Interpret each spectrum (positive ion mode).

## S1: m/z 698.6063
135.116	4 C10H15+;
236.236	6 C16H30N+;
264.268	4 C18H34N+;
295.224	10 C18H31O3+;
369.350	100 C27H45+;
604.597	13;
663.568	10 C45H75O3+ (H2O + NH3 lost);
698.605	43 precursor
Assignment: Likely formula C45H76O4 ([M+NH4]+, ion C45H80NO4+). Likely class: Steroids and steroid derivatives. Observed at 513 s.

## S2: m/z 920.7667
287.235	4 C20H31O+;
337.272	6 C21H37O3+;
339.288	3 C21H39O3+;
573.484	7 C37H65O4+;
575.499	11 C37H67O4+;
597.483	4 C39H65O4+;
599.498	50 C39H67O4+;
601.514	34 C39H69O4+;
603.529	7 C39H71O4+;
621.484	14 C41H65O4+;
623.499	32 C41H67O4+;
625.515	12 C41H69O4+;
647.499	5 C43H67O4+;
649.513	3 C43H69O4+;
903.737	33 C59H99O6+ (NH3 lost);
914.792	9;
917.814	3;
920.760	100 precursor
Assignment: triacylglycerol; TG 56:8; C59H98O6; [M+NH4]+. Observed at 602 s.

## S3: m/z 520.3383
104.108	7;
125.000	2 C2H6O4P+;
184.073	49 C5H15NO4P+;
337.273	2 C21H37O3+;
502.329	22 C26H49NO6P+ (H2O lost);
518.677	2;
520.338	100 precursor
Assignment: LPC 18:2, C26H50NO7P, [M+H]+; lysophosphatidylcholine by its class-specific fragments. Double-bond position and branching are not determined. Observed at 83 s.

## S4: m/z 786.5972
184.073	21 C5H15NO4P+;
369.350	1 C27H45+;
439.375	3 C27H51O4+;
467.371	2 C28H51O5+;
597.480	1 C32H70O7P+;
721.471	2;
726.634	2;
727.560	2 C42H80O7P+ (C2H5NO lost);
758.566	11 C42H81NO8P+ (C2H4 lost);
763.609	5;
768.579	1;
768.674	3;
780.548	19;
780.673	3;
786.599	100 precursor
Assignment: [M+H]+ of PC 36:2, C44H84NO8P (rule-based lipid annotation). Only the total of carbons and double bonds is known. Observed at 530 s.

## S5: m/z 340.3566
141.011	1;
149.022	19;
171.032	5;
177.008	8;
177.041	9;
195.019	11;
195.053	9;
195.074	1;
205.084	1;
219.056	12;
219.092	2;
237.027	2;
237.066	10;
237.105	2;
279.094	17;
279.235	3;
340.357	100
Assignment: Unknown. Observed at 326 s.

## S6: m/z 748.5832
184.072	51 C5H15NO4P+;
577.514	8 C37H69O4+;
718.543	8;
733.614	88;
748.579	100 precursor
Assignment: PC 33:0, C41H82NO8P, [M+H]+; phosphatidylcholine by its class-specific fragments. Only the total of carbons and double bonds is known. Observed at 416 s.

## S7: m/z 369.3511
81.071	3;
95.086	3 C7H11+;
109.102	3 C8H13+;
119.085	3 C9H11+;
133.101	4 C10H13+;
135.116	7 C10H15+;
147.116	13 C11H15+;
149.132	4 C11H17+;
161.132	13 C12H17+;
175.147	6 C13H19+;
189.163	3 C14H21+;
203.178	3 C15H23+;
215.178	4 C16H23+;
243.209	4 C18H27+;
257.225	3 C19H29+;
259.241	3 C19H31+;
287.272	3 C21H35+ (C6H10 lost);
369.350	100 precursor
Assignment: Ion formula C27H45+; adduct and structure open. Likely class: Steroids and steroid derivatives. Observed at 647 s.

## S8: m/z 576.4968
279.230	59 C18H31O2+;
312.325	100 C20H42NO+;
523.448	4 C36H59O2+ (2 H2O + NH3 lost);
541.459	10 C36H61O3+ (H2O + NH3 lost);
559.468	73 C36H63O4+ (NH3 lost);
576.495	58 precursor
Assignment: Ion formula C36H66NO4+; adduct and structure open. Observed at 243 s.

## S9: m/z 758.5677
86.097	2 C5H12N+;
124.999	5 C2H6O4P+;
184.072	43 C5H15NO4P+;
184.857	5;
184.958	4;
185.063	4;
185.166	3;
496.336	5 C24H51NO7P+;
502.324	2 C26H49NO6P+;
575.499	3 C37H67O4+;
756.137	13;
758.558	100
Assignment: phosphatidylcholine; PC 34:2; C42H80NO8P; [M+H]+. Observed at 390 s.

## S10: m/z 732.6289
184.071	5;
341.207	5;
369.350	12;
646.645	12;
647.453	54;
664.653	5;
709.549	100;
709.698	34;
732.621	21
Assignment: Not annotated. Observed at 543 s.

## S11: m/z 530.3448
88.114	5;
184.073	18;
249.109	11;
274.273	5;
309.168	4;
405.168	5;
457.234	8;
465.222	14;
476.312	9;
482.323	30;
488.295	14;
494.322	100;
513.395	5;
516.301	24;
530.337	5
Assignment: No annotation. Observed at 79 s.

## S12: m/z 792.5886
184.073	23 C5H15NO4P+;
627.530	1 C41H71O4+;
651.531	23;
760.582	1;
768.586	20;
792.580	100 precursor
Assignment: [M+H]+ of PC O-38:6, C46H82NO7P (rule-based lipid annotation). Only the total of carbons and double bonds is known. Observed at 412 s.

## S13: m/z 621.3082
215.142	4 C15H19O+;
223.051	12 C11H12O3P+;
271.205	12 C19H27O+;
279.114	15 C15H20O3P+;
335.176	17;
397.058	4 C17H19O7P2+;
433.152	5 C19H31O7P2+;
453.121	23 C21H27O7P2+;
509.182	86 C25H35O7P2+;
565.244	55 C29H43O7P2+ (C4H8 lost);
621.305	100 precursor
Assignment: Likely formula C33H50O7P2 ([M+H]+, ion C33H51O7P2+). Likely class: Benzene and substituted derivatives. Observed at 285 s.
Candidates for C33H50O7P2 [M+H]+, with the chance of each: CC(C)(C)c1ccc(OP2OCC3(CO2)COP(=O)(Oc2ccc(C(C)(C)C)cc2C(C)(C)C)OC3)c(C(C)(C)C)c1, p=0.30; CC(C)(C)c1ccc(OP2(=O)OCC3(CO2)COP(=O)(c2ccc(C(C)(C)C)cc2C(C)(C)C)OC3)c(C(C)(C)C)c1 (in silico), p=0.04; not listed, p=0.66

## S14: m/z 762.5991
184.072	37 C5H15NO4P+;
605.313	2;
760.158	4;
762.594	100 precursor
Assignment: Lipid: PC 34:0 (C42H84NO8P, [M+H]+). Sum composition; the individual chains are not resolved. Observed at 446 s.

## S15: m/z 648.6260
264.267	50 C18H34N+;
282.277	7 C18H36NO+;
604.598	18 C40H78NO2+ (C2H4O lost);
612.603	8 C42H78NO+ (2 H2O lost);
630.614	100 C42H80NO2+ (H2O lost);
648.624	22 precursor
Assignment: Lipid: Cer 18:1;O2/24:1 (C42H81NO3, [M+H]+). Observed at 509 s.

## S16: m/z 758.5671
184.073	32 C5H15NO4P+;
369.350	49 C27H45+;
670.646	7;
758.565	100 precursor
Assignment: PC 34:2, C42H80NO8P, [M+H]+; phosphatidylcholine by its class-specific fragments. Only the total of carbons and double bonds is known. Observed at 684 s.

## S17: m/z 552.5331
252.268	9 C17H34N+;
264.267	86 C18H34N+;
282.278	14 C18H36NO+;
516.511	13 C35H66NO+ (2 H2O lost);
534.521	100 C35H68NO2+ (H2O lost);
552.532	21 precursor
Assignment: Cer 18:1;O2/17:0, C35H69NO3, [M+H]+; ceramide by its class-specific fragments. Observed at 428 s.

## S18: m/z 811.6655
184.073	50 C5H15NO4P+;
799.664	65;
811.658	100 precursor
Assignment: sphingomyelin; SM 42:3;O2; C47H91N2O6P; [M+H]+. Observed at 471 s.

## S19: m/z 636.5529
149.023	6 C8H5O3+;
327.251	18 C19H35O4+;
337.272	43 C21H37O3+;
339.288	47 C21H39O3+;
391.281	6;
411.345	6 C25H47O4+;
439.375	41 C27H51O4+;
600.516	30;
601.516	100 C39H69O4+ (H2O + NH3 lost);
619.525	17 C39H71O5+ (NH3 lost);
636.552	58 precursor
Assignment: Lipid: DG 18:1_18:2 (C39H70O5, [M+NH4]+). Double-bond positions are not determined. Observed at 470 s.

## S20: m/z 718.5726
184.072	45 C5H15NO4P+;
269.225	2 C20H29+;
285.221	2 C20H29O+;
287.237	2 C20H31O+;
311.257	3 C19H35O3+;
337.271	20 C21H37O3+;
339.288	7 C21H39O3+;
359.255	2 C23H35O3+;
361.266	2;
623.498	9 C34H72O7P+ (C6H9N lost);
641.514	12;
658.537	23;
675.568	5 C39H80O6P+ (HNCO lost);
718.570	100 precursor
Assignment: [M+H]+ of PC O-32:1, C40H80NO7P (rule-based lipid annotation). Observed at 441 s.

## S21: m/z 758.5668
184.072	28 C5H15NO4P+;
264.267	4 C18H34N+;
369.350	2 C27H45+;
580.538	4;
614.624	2;
632.629	20;
650.640	4;
669.558	3 C40H78O5P+ (C2H3NO3 lost);
688.599	3;
710.387	4;
721.505	2;
721.623	3;
721.747	2;
751.558	3;
751.668	1;
751.761	9;
758.565	100 precursor
Assignment: Lipid: PC 34:2 (C42H80NO8P, [M+H]+). Observed at 541 s.

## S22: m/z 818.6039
184.073	21 C5H15NO4P+;
652.534	1;
760.580	18;
793.589	19;
818.602	100 precursor
Assignment: ether phosphatidylcholine; PC O-40:7; C48H84NO7P; [M+H]+. Observed at 410 s.

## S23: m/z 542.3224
184.073	31 C5H15NO4P+;
450.296	4 C22H45NO6P+ (C6H4O lost);
457.259	3;
468.307	49;
502.313	27;
524.311	7 C28H47NO6P+ (H2O lost);
525.181	6;
542.323	100 precursor
Assignment: lysophosphatidylcholine; LPC 20:5; C28H48NO7P; [M+H]+. Double-bond position and branching are not determined. Observed at 67 s.

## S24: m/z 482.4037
89.061	6;
133.086	15;
177.111	8;
283.175	76 C12H27O7+;
465.377	21 C25H53O7+ (NH3 lost);
482.404	100 precursor
Assignment: Likely formula C25H52O7 ([M+NH4]+, ion C25H56NO7+). Likely class: Organooxygen compounds. Observed at 129 s.
Candidates for C25H52O7 [M+NH4]+, with the chance of each: CCCCCCCCCCCCCOCCOCCOCCOCCOCCOCCO, p=0.22; CCCCCCCCCCCC(C)OCCOCCOCCOCCOCCOCCO (in silico), p=0.10; not listed, p=0.68

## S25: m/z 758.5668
184.072	33 C5H15NO4P+;
369.350	6 C27H45+;
605.549	7 C39H73O4+;
640.579	2 C39H79NO3P+;
644.591	17;
670.604	26;
706.674	14;
709.700	1;
714.600	4;
755.629	4;
758.564	100 precursor
Assignment: Lipid: PC 34:2 (C42H80NO8P, [M+H]+). Observed at 512 s.

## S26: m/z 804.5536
184.073	16 C5H15NO4P+;
219.174	11 C15H23O+;
220.177	1;
784.522	2;
801.548	15;
804.551	100 precursor
Assignment: phosphatidylcholine; PC 38:7; C46H78NO8P; [M+H]+. Only the total of carbons and double bonds is known. Observed at 335 s.

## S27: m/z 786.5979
184.072	27 C5H15NO4P+;
369.350	13 C27H45+;
383.329	3 C27H43O+;
579.531	33 C37H71O4+;
690.613	3;
694.533	6 C37H77NO8P+ (C7H8 lost);
786.596	100 precursor
Assignment: phosphatidylcholine; PC 36:2; C44H84NO8P; [M+H]+. Only the total of carbons and double bonds is known. Observed at 680 s.

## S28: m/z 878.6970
184.073	12 C5H15NO4P+;
758.567	1;
780.549	1;
786.599	12;
875.880	1;
878.695	100 precursor
Assignment: ether phosphatidylcholine; PC O-44:5; C52H96NO7P; [M+H]+. Only the total of carbons and double bonds is known. Observed at 531 s.

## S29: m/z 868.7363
313.273	1 C19H37O3+;
521.452	2 C33H61O4+;
523.469	3 C33H63O4+;
547.469	10 C35H63O4+;
549.485	10 C35H65O4+;
569.453	3 C37H61O4+;
571.469	9 C37H63O4+;
573.484	12 C37H65O4+;
575.500	10 C37H67O4+;
595.469	10 C39H63O4+;
597.484	7 C39H65O4+;
599.499	3 C39H67O4+;
601.515	4 C39H69O4+;
623.500	3 C41H67O4+;
833.694	1 C55H93O5+ (H2O + NH3 lost);
851.706	14 C55H95O6+ (NH3 lost);
856.731	4;
868.730	100 precursor
Assignment: Ion formula C55H98NO6+; adduct and structure open. Likely class: Glycerolipids. Observed at 599 s.

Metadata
Species: Homo sapiens
Study design: Human plasma lipidomics after dietary interventions: a saturated versus monounsaturated fat diet for 4 weeks, or overfeeding for 2 weeks. Runs are mostly individual plasma samples plus reference pooled samples.
This injection: material: plasma
Data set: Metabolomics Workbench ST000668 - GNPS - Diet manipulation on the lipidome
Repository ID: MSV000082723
